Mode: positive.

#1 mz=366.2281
s (> 30 %):
137.0602 [C8H9O2+]	349.2010 [C20H29O5+ loss of NH3]
m (5–30 %):
195.1386 [C12H19O2+ loss of C8H13NO3]	366.2272 [C20H32NO5+ precursor]	331.1905 [C20H27O4+ loss of H2O + NH3]	81.0701 [C6H9+]	154.0865 [C8H12NO2+]	93.0700 [C7H9+]	95.0857 [C7H11+]	313.1803 [C20H25O3+ loss of 2 H2O + NH3]	97.0650 [C6H9O+]	213.1490 [C12H21O3+ loss of C8H11NO2]	135.1173 [C10H15+]	155.0706 [C8H11O3+]	149.1328 [C11H17+]	285.1853 [C19H25O2+ loss of CH7NO3]	350.2042	67.0546 [C5H7+]	159.1171 [C12H15+]	348.1602	133.1016 [C10H13+]	107.0857 [C8H11+]	71.0495 [C4H7O+]	109.1014 [C8H13+]	91.0544 [C7H7+]	95.0493 [C6H7O+]	147.0446 [C9H7O2+]	99.0442 [C5H7O2+]
Likely formula C20H28O5 ([M+NH4]+, ion C20H32NO5+). Confidence 0.78. Elutes at 3.1 min.

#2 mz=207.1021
s (> 30 %):
165.0549 [C9H9O3+ loss of C3H6]	153.0548 [C8H9O3+ loss of C4H6]	55.0548 [C4H7+ loss of C8H8O3]	84.9598	189.0916 [C12H13O2+ loss of H2O]	207.1021 [C12H15O3+ precursor]
m (5–30 %):
143.9971	111.0441 [C6H7O2+ loss of C6H8O]	125.9866	119.0859 [C9H11+ loss of C3H4O3]	161.0962 [C11H13O+ loss of CH2O2]	102.9705	135.0444 [C8H7O2+ loss of C4H8O]	162.0915	133.1016 [C10H13+ loss of C2H2O3]	91.0544 [C7H7+ loss of C5H8O3]	81.0701 [C6H9+ loss of C6H6O3]	93.0700 [C7H9+ loss of C5H6O3]	166.0583	83.0494 [C5H7O+ loss of C7H8O2]	121.1015 [C9H13+ loss of C3H2O3]	147.1172	147.0809 [C10H11O+ loss of C2H4O2]	154.0584	107.0857 [C8H11+ loss of C4H4O3]	105.0701 [C8H9+ loss of C4H6O3]	119.0495 [C8H7O+ loss of C4H8O2]	120.9811
Ion formula C12H15O3+; adduct and structure open. Confidence 0.99. Elutes at 3.3 min.

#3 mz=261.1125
s (> 30 %):
149.0600 [C9H9O2+ loss of C6H8O2]
m (5–30 %):
105.0701 [C8H9+ loss of C7H8O4]	261.1124 [C15H17O4+ precursor]	131.0495 [C9H7O+ loss of C6H10O3]	132.0574 [C9H8O+•]	150.0633	121.0651 [C8H9O+ loss of C7H8O3]	243.1018 [C15H15O3+ loss of H2O]	113.0599 [C6H9O2+ loss of C9H8O2]
w (≤ 5 %):
145.0652 [C10H9O+ loss of C5H8O3]	87.0442	106.0734
Ion formula C15H17O4+; adduct and structure open. Confidence 1.00. Elutes at 3.4 min.

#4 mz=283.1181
s (> 30 %):
223.0967 [C12H15O4+ loss of C2H4O2]	165.0549 [C9H9O3+ loss of C5H10O3]
m (5–30 %):
205.0864 [C12H13O3+ loss of C2H6O3]	265.1074 [C14H17O5+ loss of H2O]	283.1180 [C14H19O6+ precursor]	224.1000	166.0583	163.0754 [C10H11O2+ loss of C4H8O4]
w (≤ 5 %):
107.0494	207.1018	266.1109	206.0899	221.1539	179.1072	147.1172	81.0701	133.1016	135.0809	237.1123	249.1127	95.0857
Ion formula probably C14H19O6+. Confidence 0.84. Elutes at 3.3 min.

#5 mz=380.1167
s (> 30 %):
149.0600 [C9H9O2+]	380.1167 [C18H22NO6S+ precursor]	111.0443 [C6H7O2+]	131.0495 [C9H7O+]
m (5–30 %):
155.0706 [C8H11O3+]	146.0273 [C5H8NO2S+]	105.0701 [C8H9+]	59.0497 [C3H7O+]	150.0633	84.0809 [C5H10N+]	131.0706 [C6H11O3+]	95.0492 [C6H7O+]	334.1119 [C17H20NO4S+ loss of CH2O2]	99.0442 [C5H7O2+]	174.0224 [C6H8NO3S+]	119.0858 [C9H11+]
w (≤ 5 %):
141.0549 [C7H9O3+]	112.0476	292.1008 [C15H18NO3S+ loss of C3H4O3]	128.0169 [C5H6NOS+]	224.0741 [C11H14NO2S+ loss of C7H8O4]	171.0806	283.1331	365.1591	122.0272	362.1065	86.0965	235.0757
Ion formula probably C18H22NO6S+. Confidence 0.76. Elutes at 3.4 min.

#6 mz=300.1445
s (> 30 %):
223.0967 [C12H15O4+ loss of C2H7NO2]	165.0550 [C9H9O3+ loss of C5H13NO3]	283.1183 [C14H19O6+ loss of NH3]	265.1074 [C14H17O5+ loss of H2O + NH3]	283.0604
m (5–30 %):
255.0655	224.1001	205.0864 [C12H13O3+ loss of C2H9NO3]	166.0583	284.1212	86.0966	266.1108
w (≤ 5 %):
148.0761	163.0756	72.0811	121.0651	284.0641	207.1020	119.0860	149.0600	256.0691	107.0857	118.0866	95.0855	107.0495	121.1015	89.0599	109.1015
Ion formula C14H22NO6+; adduct and structure open. Confidence 1.00. Elutes at 3.3 min.

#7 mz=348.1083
s (> 30 %):
348.1082 [C17H18NO7+ precursor]	330.0975 [C17H16NO6+ loss of H2O]
m (5–30 %):
181.0499 [C9H9O4+ loss of C8H9NO3]	331.1008	102.0916 [C5H12NO+]	316.0821 [C16H14NO6+ loss of CH4O]	179.0218 [C8H5NO4+•]	298.0712 [C16H12NO5+ loss of CH6O2]
w (≤ 5 %):
84.0810 [C5H10N+]	95.0856 [C7H11+]	93.0700 [C7H9+]	271.0841	81.0701 [C6H9+]	121.1013 [C9H13+]	222.1128	194.0454 [C9H8NO4+ loss of C8H10O3]	182.0536	133.0650	95.0492	275.2008	109.1013	287.1391	256.0606	151.0392	238.0501	107.0857	69.0703	85.0649
Likely formula C17H17NO7 ([M+H]+, ion C17H18NO7+). Confidence 0.84. Elutes at 3.4 min.

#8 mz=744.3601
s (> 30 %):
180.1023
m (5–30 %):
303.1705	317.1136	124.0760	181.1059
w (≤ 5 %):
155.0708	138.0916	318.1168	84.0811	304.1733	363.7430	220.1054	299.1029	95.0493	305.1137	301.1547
Unassigned. Elutes at 3.5 min.

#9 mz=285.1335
s (> 30 %):
207.1020 [C12H15O3+ loss of C2H6O3]	165.0549 [C9H9O3+ loss of C5H12O3]	249.1123 [C14H17O4+ loss of 2 H2O]
m (5–30 %):
167.0705 [C9H11O3+ loss of C5H10O3]	267.1228 [C14H19O5+ loss of H2O]	211.0605 [C10H11O5+ loss of C4H10O]	203.1072 [C13H15O2+ loss of CH6O4]	149.0964 [C10H13O+ loss of C4H8O5]	221.1174 [C13H17O3+ loss of CH2O2 + H2O]	153.0548 [C8H9O3+ loss of C6H12O3]	189.0914 [C12H13O2+ loss of C2H8O4]	208.1053	223.1330 [C13H19O3+ loss of CH2O3]	231.1017 [C14H15O3+ loss of 3 H2O]	193.0502	205.1227 [C13H17O2+ loss of CH4O4]	101.0235 [C4H5O3+ loss of C10H16O3]	125.0601 [C7H9O2+ loss of C7H12O4]	121.0650 [C8H9O+ loss of C6H12O5]	250.1156	107.0857 [C8H11+ loss of C6H10O6]
w (≤ 5 %):
163.1119 [C11H15O+ loss of C3H6O5]	55.0183 [C3H3O+]	268.1260	81.0701 [C6H9+]	166.0582	145.1016	225.1122
Likely formula C14H20O6 ([M+H]+, ion C14H21O6+). Confidence 0.97. Elutes at 3.3 min.
Candidates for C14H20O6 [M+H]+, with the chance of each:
Cc1c(CCCC(C)O)oc(CCC(=O)O)c1C(=O)O (0.21)
not listed (0.79)

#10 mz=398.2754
s (> 30 %):
131.0707 [C6H11O3+]	59.0497 [C3H7O+]
m (5–30 %):
103.0756 [C5H11O2+]	155.0705 [C8H11O3+]	337.1107	99.0442 [C5H7O2+]	117.0913 [C6H13O2+]	86.0966	81.0337 [C5H5O+]	132.0741
w (≤ 5 %):
116.0709	173.0812 [C8H13O4+]	85.0650 [C5H9O+]	119.0860 [C9H11+]	95.0857	111.0443	101.0601	70.0655	95.0494	381.2495	129.0550	275.1147	141.0552	113.0601	85.0287	175.1334	133.1016	71.0496
Likely formula C18H36O8 ([M+NH4]+, ion C18H40NO8+). Class: Organooxygen compounds. Confidence 0.95. Elutes at 3.5 min.
Candidates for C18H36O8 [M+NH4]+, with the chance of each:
CC(O)COC(C)COC(C)COC(C)COC(C)COC(C)C(=O)O (in silico) (0.20)
CC(O)COC(C)COC(C)COC(C)C(=O)OC(C)COC(C)CO (0.03)
not listed (0.77)

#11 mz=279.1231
s (> 30 %):
149.0600 [C9H9O2+ loss of C6H10O3]	279.1230 [C15H19O5+ precursor]
m (5–30 %):
261.1123 [C15H17O4+ loss of H2O]	105.0701 [C8H9+ loss of C7H10O5]	113.0599 [C6H9O2+ loss of C9H10O3]	131.0495 [C9H7O+ loss of C6H12O4]	150.0633
w (≤ 5 %):
262.1161	139.0758	243.1017
Ion formula C15H19O5+; adduct and structure open. Confidence 1.00. Elutes at 3.4 min.

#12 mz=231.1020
s (> 30 %):
137.0602 [C8H9O2+ loss of C6H6O]	121.0651 [C8H9O+ loss of C6H6O2]	107.0493 [C7H7O+ hydroxybenzyl]
m (5–30 %):
231.1019 [C14H15O3+ precursor]	138.0634	125.0600 [C7H9O2+ loss of C7H6O]	109.0650
w (≤ 5 %):
122.0684	108.0526	93.0700	123.0443	91.0543	216.0896	81.0701
[M+H]+ of Dihydroresveratrol (C14H14O3); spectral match. c1cc(CCc2cc(O)cc(O)c2)ccc1O. Elutes at 3.3 min.

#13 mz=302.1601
s (> 30 %):
207.1020 [C12H15O3+ loss of C2H9NO3]	267.1229 [C14H19O5+ loss of H2O + NH3]	249.1123 [C14H17O4+ loss of 2 H2O + NH3]	180.1022 [C10H14NO2+ loss of C4H10O4]	148.0760	121.0651 [C8H9O+ loss of C6H15NO5]	149.0600 [C9H9O2+ loss of C5H15NO4]
m (5–30 %):
211.0605	149.0963 [C10H13O+ loss of C4H11NO5]	165.0549 [C9H9O3+ loss of C5H15NO3]	203.1073 [C13H15O2+ loss of CH9NO4]	136.0398	124.0760	154.0501 [C7H8NO3+ loss of C7H16O3]	231.1017 [C14H15O3+ loss of H9NO3]	286.0713	208.1054	285.1357	189.0915 [C12H13O2+ loss of C2H11NO4]	268.1262	221.1174 [C13H17O3+ loss of CH7NO3]	250.1157	153.0548 [C8H9O3+ loss of C6H15NO3]	193.0501	257.1287	149.0791	101.0235 [C4H5O3+]	107.0493 [C7H7O+ loss of C7H17NO5]
Ion formula C14H24NO6+; adduct and structure open. Confidence 1.00. Elutes at 3.3 min.

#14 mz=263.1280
s (> 30 %):
203.1072 [C13H15O2+ loss of C2H4O2]	165.0549 [C9H9O3+ loss of C6H10O]
m (5–30 %):
223.0966 [C12H15O4+ loss of C3H4]	161.0599 [C10H9O2+ loss of C5H10O2]	204.1104	205.0863 [C12H13O3+ loss of C3H6O]	191.0708 [C11H11O3+ loss of C4H8O]	245.1174 [C15H17O3+ loss of H2O]
w (≤ 5 %):
263.1278 [C15H19O4+ precursor]	163.0755 [C10H11O2+ loss of C5H8O2]	149.0601	221.1173	206.0578
Ion formula C15H19O4+; adduct and structure open. Confidence 1.00. Elutes at 3.3 min.

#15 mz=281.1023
s (> 30 %):
179.0706 [C10H11O3+ loss of C4H6O3]	221.0810 [C12H13O4+ loss of C2H4O2]	239.0916 [C12H15O5+ loss of C2H2O]
m (5–30 %):
135.0808 [C9H11O+ loss of C5H6O5]	222.0844	180.0740	161.0598 [C10H9O2+ loss of C4H8O4]	281.1024 [C14H17O6+ precursor]	240.0950	195.1022 [C11H15O3+ loss of C3H2O3]	153.0549 [C8H9O3+ loss of C6H8O3]	203.0707 [C12H11O3+ loss of C2H6O3]	175.0759 [C11H11O2+ loss of C3H6O4]
w (≤ 5 %):
193.0865 [C11H13O3+ loss of C3H4O3]	263.0915 [C14H15O5+ loss of H2O]	235.0967 [C13H15O4+ loss of CH2O2]	203.1071	263.1280	133.0652	191.0709	81.0337	245.1172	133.1016	147.0807	93.0700	191.1071	259.0857	123.0444
Likely formula C14H16O6 ([M+H]+, ion C14H17O6+). Confidence 0.86. Elutes at 3.3 min.

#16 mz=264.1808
s (> 30 %):
165.1277 [C11H17O+ loss of CH9NO4]	229.1437 [C12H21O4+ loss of H2O + NH3]	147.1172 [C11H15+ loss of CH11NO5]	183.1384 [C11H19O2+ loss of CH7NO3]
m (5–30 %):
123.1171 [C9H15+ loss of C3H11NO5]	211.1333 [C12H19O3+ loss of 2 H2O + NH3]	105.0701 [C8H9+ loss of C4H17NO5]	107.0857 [C8H11+ loss of C4H15NO5]	166.1310	228.1313	193.1228 [C12H17O2+ loss of H9NO3]	81.0701 [C6H9+ loss of C6H17NO5]	230.1470	148.1205	121.1014 [C9H13+ loss of C3H13NO5]	247.1330	137.1329 [C10H17+ loss of C2H9NO5]	192.1104	95.0856 [C7H11+ loss of C5H15NO5]	127.0757 [C7H11O2+ loss of C5H15NO3]	175.1120 [C12H15O+ loss of H11NO4]	182.1261
w (≤ 5 %):
69.0702 [C5H9+ loss of C7H17NO5]	184.1418	210.1209	164.1153	115.0392	111.0443
Likely formula C12H22O5 ([M+NH4]+, ion C12H26NO5+). Confidence 0.99. Elutes at 3.2 min.

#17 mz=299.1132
s (> 30 %):
223.0967 [C12H15O4+ loss of C2H4O3]	165.0549 [C9H9O3+ loss of C5H10O4]	283.1179	221.0811 [C12H13O4+ loss of C2H6O3]	239.0916 [C12H15O5+ loss of C2H4O2]	265.1073
m (5–30 %):
179.0706 [C10H11O3+ loss of C4H8O4]	205.0863 [C12H13O3+ loss of C2H6O4]	281.1024 [C14H17O6+ loss of H2O]	148.0760	224.1000	203.1073 [C13H15O2+ loss of CH4O5]	133.0653 [C9H9O+ loss of C5H10O6]
w (≤ 5 %):
107.0494 [C7H7O+ loss of C7H12O6]	240.0950	263.0917 [C14H15O5+ loss of 2 H2O]	135.0809	222.0847	299.1129 [C14H19O7+ precursor]	163.0754	263.1279	284.1216	245.1173	95.0856	275.0581	166.0582	266.1105	235.0967
Ion formula probably C14H19O7+. Confidence 0.84. Elutes at 3.3 min.

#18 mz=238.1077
s (> 30 %):
238.1076 [C12H16NO4+ precursor]	136.0398 [C7H6NO2+ loss of C5H10O2]	220.0971 [C12H14NO3+ loss of H2O]
m (5–30 %):
85.0650	57.0704	154.0501 [C7H8NO3+ loss of C5H8O]	221.1005
w (≤ 5 %):
137.0430	110.0603	108.0446 [C6H6NO+ loss of C6H10O3]	194.1182 [C11H16NO2+ loss of CO2]	89.0598
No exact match. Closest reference: N-Acetyl Mesalazine, CC(=O)Nc1ccc(O)c(C(=O)O)c1 ([M+H]+ 196.0604), shifted by +42.0470 (+C3H6). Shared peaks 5, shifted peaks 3. Likely C12H15NO4, observed as [M+H]+. The formula is firmer than the structure. Elutes at 3.4 min.

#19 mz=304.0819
s (> 30 %):
304.0818 [C15H14NO6+ precursor]	286.0712 [C15H12NO5+ loss of H2O]
m (5–30 %):
180.1023	287.0760	288.0872	258.0763 [C14H12NO4+ loss of CH2O2]
w (≤ 5 %):
259.0841 [C14H13NO4+•]	152.0345 [C7H6NO3+ loss of C8H8O3]	124.0761 [C7H10NO+ loss of C8H4O5]	169.0735	276.0871 [C14H14NO5+ loss of CO]	181.1057	230.0815 [C13H12NO3+ loss of C2H2O3]	150.0916	208.1055	199.0636	215.0582	126.0917	250.1156	198.0555	170.0603	202.0868	200.0717	286.1440	268.1259	228.0659	138.0555	95.0856
Likely formula C15H13NO6 ([M+H]+, ion C15H14NO6+). Confidence 0.74. Elutes at 3.3 min.

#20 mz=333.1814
s (> 30 %):
257.1651 [C16H21N2O+ loss of C2H4O3]	333.1812 [C18H25N2O4+ precursor]
m (5–30 %):
301.1550 [C17H21N2O3+ loss of CH4O]	258.1686	201.0553 [C12H9O3+ loss of C6H16N2O]	302.1620	245.1287 [C14H17N2O2+ loss of C4H8O2]	260.1521	120.0811 [C8H10N+]	162.0915 [C10H12NO+ loss of C8H13NO3]
w (≤ 5 %):
243.1496 [C15H19N2O+ loss of C3H6O3]	228.1261	286.1314	242.1414	227.1178	134.0968	255.1496	241.1333	240.1385	317.1758	303.1675
Likely formula C18H24N2O4 ([M+H]+, ion C18H25N2O4+). Confidence 0.97. Elutes at 3.5 min.

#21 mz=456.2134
s (> 30 %):
456.2133 [C24H30N3O6+ precursor]	313.1185 [C17H17N2O4+ loss of C7H13NO2]	331.1290 [C17H19N2O5+ loss of C7H11NO]	168.1022 [C9H14NO2+]
m (5–30 %):
438.2025 [C24H28N3O5+ loss of H2O]	285.1235 [C16H17N2O3+ loss of C8H13NO3]	108.0810 [C7H10N+]	126.0917 [C7H12NO+]	150.0916 [C9H12NO+]	314.1220	83.0857 [C6H11+]	332.1327	300.1105 [C16H16N2O4+•]	55.0548 [C4H7+]	414.3000	330.1184	439.2058	275.1755 [C16H23N2O2+ loss of C8H7NO4]	295.1079 [C17H15N2O3+ loss of C7H15NO3]	116.0709 [C5H10NO2+]	169.1056	164.0343 [C8H6NO3+]
w (≤ 5 %):
286.1270	72.0811 [C4H10N+]	166.0864 [C9H12NO2+]	86.0966 [C5H12N+]	317.1138	70.0655
Likely formula C24H29N3O6 ([M+H]+, ion C24H30N3O6+). Confidence 0.89. Elutes at 3.2 min.

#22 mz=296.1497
s (> 30 %):
149.0600 [C9H9O2+ loss of C6H13NO3]	279.1229 [C15H19O5+ loss of NH3]
m (5–30 %):
261.1123 [C15H17O4+ loss of H2O + NH3]	113.0599 [C6H9O2+ loss of C9H13NO3]	280.1263	131.0495 [C9H7O+ loss of C6H15NO4]	150.0633	105.0701 [C8H9+ loss of C7H13NO5]	262.1157
w (≤ 5 %):
263.1284
Likely formula C15H18O5 ([M+NH4]+, ion C15H22NO5+). Confidence 0.99. Elutes at 3.4 min.
Candidates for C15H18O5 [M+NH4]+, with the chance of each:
CC(CC(=O)CC(C)c1ccc(C(=O)O)cc1)C(=O)O (in silico) (0.12)
not listed (0.88)

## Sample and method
Organism: Homo sapiens
MS platform: Q Exactive
Preparation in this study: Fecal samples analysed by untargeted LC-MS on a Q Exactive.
Sample metadata: clinical group: inflammatory bowel disease; material: feces
Dataset: IBD Stool Samples Metabolomics
Tags: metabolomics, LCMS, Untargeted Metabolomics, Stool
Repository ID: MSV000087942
